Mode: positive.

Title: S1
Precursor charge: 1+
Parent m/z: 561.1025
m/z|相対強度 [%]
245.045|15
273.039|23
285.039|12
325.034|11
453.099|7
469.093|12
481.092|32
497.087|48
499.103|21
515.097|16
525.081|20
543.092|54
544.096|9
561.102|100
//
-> The ion is C29H21O12+. Observed at 5.6 min.
Annotated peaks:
- 245.045 C13H9O5+
- 273.039 C14H9O6+
- 285.039 C15H9O6+
- 325.034 C17H9O7+
- 453.099 C27H17O7+
- 469.093 C27H17O8+ loss of C2H4O4
- 481.092 C28H17O8+ loss of CH4O4
- 497.087 C28H17O9+ loss of CH2O2 + H2O
- 499.103 C28H19O9+ loss of CH2O3
- 515.097 C28H19O10+ loss of CH2O2
- 525.081 C29H17O10+ loss of 2 H2O
- 543.092 C29H19O11+ loss of H2O
- 561.102 C29H21O12+ precursor

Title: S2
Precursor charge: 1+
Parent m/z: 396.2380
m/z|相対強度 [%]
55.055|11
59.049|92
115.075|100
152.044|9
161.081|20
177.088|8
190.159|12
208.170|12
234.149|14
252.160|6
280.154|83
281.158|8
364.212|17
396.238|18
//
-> Ion C21H34NO6+, likely [M+H]+ of C21H33NO6; structure open. Observed at 5.6 min.
Annotated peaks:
- 55.055 C4H7+
- 59.049 C3H7O+
- 115.075 C6H11O2+
- 161.081 C7H13O4+
- 190.159 C13H20N+
- 208.170 C13H22NO+
- 234.149 C14H20NO2+
- 252.160 C14H22NO3+
- 280.154 C15H22NO4+
- 364.212 C20H30NO5+ loss of CH4O
- 396.238 C21H34NO6+ precursor

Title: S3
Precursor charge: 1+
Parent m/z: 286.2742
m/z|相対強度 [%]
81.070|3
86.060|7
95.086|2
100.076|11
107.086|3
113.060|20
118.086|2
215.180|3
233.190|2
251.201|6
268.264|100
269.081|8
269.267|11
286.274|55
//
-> Ion C17H36NO2+, likely [M+H]+ of C17H35NO2; structure open. Observed at 5.7 min.
Annotated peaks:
- 86.060 C4H8NO+
- 100.076 C5H10NO+
- 113.060 C6H9O2+
- 268.264 C17H34NO+ loss of H2O
- 286.274 C17H36NO2+ precursor

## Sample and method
Sample origin: Alternaria
Acquired on: Q Exactive
Study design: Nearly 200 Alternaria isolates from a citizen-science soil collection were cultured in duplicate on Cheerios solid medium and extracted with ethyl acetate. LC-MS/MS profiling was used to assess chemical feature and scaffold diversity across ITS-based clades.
Time: 3 weeks
Extract: ethyl acetate
Method: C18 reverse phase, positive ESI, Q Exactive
Material: fungal culture extract
Project: Chemical and Genetic Fungal Diversity
Tags: LCMS, ALTERNARIA
